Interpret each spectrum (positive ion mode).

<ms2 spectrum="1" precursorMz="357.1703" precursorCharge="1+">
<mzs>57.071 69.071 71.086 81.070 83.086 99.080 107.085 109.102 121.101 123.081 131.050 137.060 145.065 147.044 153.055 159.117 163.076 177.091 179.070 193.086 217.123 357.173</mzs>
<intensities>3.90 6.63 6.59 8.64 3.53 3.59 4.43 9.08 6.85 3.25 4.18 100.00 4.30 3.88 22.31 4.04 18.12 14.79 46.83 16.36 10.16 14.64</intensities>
<assignment>"" "C5H9+" "C5H11+" "C6H9+" "" "" "C8H11+" "C8H13+" "C9H13+" "" "C9H7O+" "" "C10H9O+" "" "C8H9O3+" "C12H15+" "C10H11O2+" "C11H13O2+" "C10H11O3+" "C11H13O3+" "C14H17O2+" "C21H25O5+ precursor"</assignment>
</ms2>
The ion is C21H25O5+. Confidence 1.00. Observed at 5.9 min.

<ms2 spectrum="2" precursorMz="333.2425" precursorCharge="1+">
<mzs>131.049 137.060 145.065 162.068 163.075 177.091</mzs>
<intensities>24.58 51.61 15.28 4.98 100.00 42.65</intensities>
<assignment>"C9H7O+" "" "C10H9O+" "" "C10H11O2+" "C11H13O2+"</assignment>
</ms2>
The ion is C21H33O3+. Confidence 1.00. Observed at 6.1 min.

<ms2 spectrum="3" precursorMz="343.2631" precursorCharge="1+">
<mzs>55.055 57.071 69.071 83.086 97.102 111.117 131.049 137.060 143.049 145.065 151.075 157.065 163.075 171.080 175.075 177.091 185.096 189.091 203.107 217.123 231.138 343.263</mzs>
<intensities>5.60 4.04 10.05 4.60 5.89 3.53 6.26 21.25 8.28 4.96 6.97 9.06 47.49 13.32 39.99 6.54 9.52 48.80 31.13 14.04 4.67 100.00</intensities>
<assignment>"C4H7+" "C4H9+" "C5H9+" "C6H11+" "C7H13+" "C8H15+" "C9H7O+" "" "C10H7O+" "C10H9O+" "C9H11O2+" "C11H9O+" "C10H11O2+" "C12H11O+" "C11H11O2+" "C11H13O2+" "C13H13O+" "C12H13O2+" "C13H15O2+" "C14H17O2+" "C15H19O2+" "C23H35O2+ precursor"</assignment>
</ms2>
The ion is C23H35O2+. Confidence 0.97. Observed at 6.0 min.

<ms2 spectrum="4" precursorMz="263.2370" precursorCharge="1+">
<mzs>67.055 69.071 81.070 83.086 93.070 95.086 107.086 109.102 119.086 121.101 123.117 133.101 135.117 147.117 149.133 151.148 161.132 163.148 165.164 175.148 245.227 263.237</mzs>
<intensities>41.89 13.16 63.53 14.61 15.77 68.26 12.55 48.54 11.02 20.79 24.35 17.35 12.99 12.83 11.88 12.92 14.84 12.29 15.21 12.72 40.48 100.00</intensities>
<assignment>"C5H7+" "C5H9+" "C6H9+" "C6H11+" "C7H9+" "C7H11+" "C8H11+" "C8H13+" "C9H11+" "C9H13+" "C9H15+" "C10H13+" "C10H15+" "C11H15+" "C11H17+" "C11H19+" "C12H17+" "C12H19+" "C12H21+ (C6H10O lost)" "C13H19+ (C5H12O lost)" "C18H29+ (H2O lost)" "C18H31O+ precursor"</assignment>
</ms2>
The ion is C18H31O+. Confidence 1.00. Observed at 6.1 min.

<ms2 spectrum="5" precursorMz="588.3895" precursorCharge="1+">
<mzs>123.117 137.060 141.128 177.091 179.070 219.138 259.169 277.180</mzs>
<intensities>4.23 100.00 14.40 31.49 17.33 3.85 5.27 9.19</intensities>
<assignment>"C9H15+" "" "C9H17O+" "C11H13O2+" "C10H11O3+" "" "C17H23O2+" "C17H25O3+"</assignment>
</ms2>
Ion formula probably C34H54NO7+. Confidence 0.75. Observed at 5.9 min.

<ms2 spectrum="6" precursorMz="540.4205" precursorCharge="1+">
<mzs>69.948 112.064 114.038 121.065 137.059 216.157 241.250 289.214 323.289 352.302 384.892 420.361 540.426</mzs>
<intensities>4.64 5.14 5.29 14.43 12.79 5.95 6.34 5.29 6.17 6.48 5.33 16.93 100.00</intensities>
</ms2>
Not annotated. Observed at 6.1 min.

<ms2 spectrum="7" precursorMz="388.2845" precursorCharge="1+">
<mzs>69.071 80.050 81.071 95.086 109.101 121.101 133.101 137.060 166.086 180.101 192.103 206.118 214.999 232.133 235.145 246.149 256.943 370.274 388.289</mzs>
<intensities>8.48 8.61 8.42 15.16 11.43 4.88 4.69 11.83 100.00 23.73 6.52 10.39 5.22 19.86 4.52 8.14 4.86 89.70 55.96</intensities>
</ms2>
No annotation. Observed at 5.9 min.

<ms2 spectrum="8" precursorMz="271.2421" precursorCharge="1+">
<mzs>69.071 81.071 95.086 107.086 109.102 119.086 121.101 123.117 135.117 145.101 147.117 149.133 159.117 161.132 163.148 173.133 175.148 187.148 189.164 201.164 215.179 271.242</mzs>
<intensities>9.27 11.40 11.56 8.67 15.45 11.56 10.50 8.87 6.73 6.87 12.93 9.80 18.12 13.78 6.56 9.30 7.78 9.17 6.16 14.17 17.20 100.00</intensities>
<assignment>"C5H9+" "C6H9+" "C7H11+" "C8H11+" "C8H13+" "C9H11+" "C9H13+" "C9H15+" "C10H15+" "C11H13+" "C11H15+" "C11H17+" "C12H15+" "C12H17+" "C12H19+" "C13H17+ (C7H14 lost)" "C13H19+ (C7H12 lost)" "C14H19+ (C6H12 lost)" "C14H21+ (C6H10 lost)" "C15H21+ (C5H10 lost)" "C16H23+ (C4H8 lost)" "C20H31+ precursor"</assignment>
</ms2>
The ion is C20H31+. Confidence 1.00. Observed at 6.1 min.

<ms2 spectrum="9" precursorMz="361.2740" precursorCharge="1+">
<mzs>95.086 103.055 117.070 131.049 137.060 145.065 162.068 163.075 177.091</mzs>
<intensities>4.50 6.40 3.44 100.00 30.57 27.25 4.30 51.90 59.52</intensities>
<assignment>"C7H11+" "C8H7+" "" "C9H7O+" "" "C10H9O+" "" "C10H11O2+" "C11H13O2+"</assignment>
</ms2>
The ion is C23H37O3+. Likely class: Phenols. Confidence 1.00. Observed at 6.0 min.

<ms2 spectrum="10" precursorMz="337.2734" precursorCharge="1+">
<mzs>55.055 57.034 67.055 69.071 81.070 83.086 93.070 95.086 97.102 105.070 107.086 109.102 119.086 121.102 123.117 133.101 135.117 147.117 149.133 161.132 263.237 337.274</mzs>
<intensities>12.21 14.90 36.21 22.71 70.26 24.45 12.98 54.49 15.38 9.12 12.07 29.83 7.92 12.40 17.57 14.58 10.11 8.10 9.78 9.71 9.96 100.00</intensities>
<assignment>"C4H7+" "C3H5O+" "C5H7+" "C5H9+" "C6H9+" "C6H11+" "C7H9+" "C7H11+" "C7H13+" "C8H9+" "C8H11+" "C8H13+" "C9H11+" "C9H13+" "C9H15+" "C10H13+" "C10H15+" "C11H15+" "C11H17+" "C12H17+" "C18H31O+ (C3H6O2 lost)" "C21H37O3+ precursor"</assignment>
</ms2>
The ion is C21H37O3+. Confidence 1.00. Observed at 6.0 min.

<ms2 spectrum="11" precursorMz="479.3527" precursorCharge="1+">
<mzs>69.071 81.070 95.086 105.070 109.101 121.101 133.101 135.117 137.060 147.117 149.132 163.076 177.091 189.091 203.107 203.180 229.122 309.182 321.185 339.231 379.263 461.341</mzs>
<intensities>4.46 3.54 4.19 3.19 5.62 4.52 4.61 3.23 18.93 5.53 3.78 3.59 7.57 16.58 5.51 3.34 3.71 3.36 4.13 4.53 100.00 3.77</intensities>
<assignment>"C5H9+" "" "C7H11+" "" "C8H13+" "C9H13+" "C10H13+" "" "" "C11H15+" "" "" "C11H13O2+" "C12H13O2+" "C13H15O2+" "" "" "" "C22H25O2+" "" "C26H35O2+" ""</assignment>
</ms2>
Ion formula probably C32H47O3+. Confidence 0.59. Observed at 6.0 min.

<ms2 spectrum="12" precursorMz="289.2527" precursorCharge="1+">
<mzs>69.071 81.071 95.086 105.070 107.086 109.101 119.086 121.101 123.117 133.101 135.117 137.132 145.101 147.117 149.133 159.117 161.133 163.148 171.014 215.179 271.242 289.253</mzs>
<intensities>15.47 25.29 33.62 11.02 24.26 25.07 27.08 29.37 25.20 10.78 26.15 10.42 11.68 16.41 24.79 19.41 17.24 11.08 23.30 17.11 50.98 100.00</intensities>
<assignment>"C5H9+" "C6H9+" "C7H11+" "C8H9+" "C8H11+" "C8H13+" "C9H11+" "C9H13+" "C9H15+" "C10H13+" "C10H15+" "C10H17+" "C11H13+" "C11H15+" "C11H17+" "C12H15+" "C12H17+" "C12H19+" "" "C16H23+ (C4H10O lost)" "C20H31+ (H2O lost)" "C20H33O+ precursor"</assignment>
</ms2>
The ion is C20H33O+. Likely class: Fatty Acyls. Confidence 1.00. Observed at 6.1 min.

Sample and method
Species named by the depositors: Homo sapiens
Acquired on: Q Exactive
Extract: methanol-water (1:1)
Material: food: ginger
Method: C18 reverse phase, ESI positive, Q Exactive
Data set: Pilot Anti-inflammatory Diet in Rheumatoid Arthritis Patients with Active Disease
Accession: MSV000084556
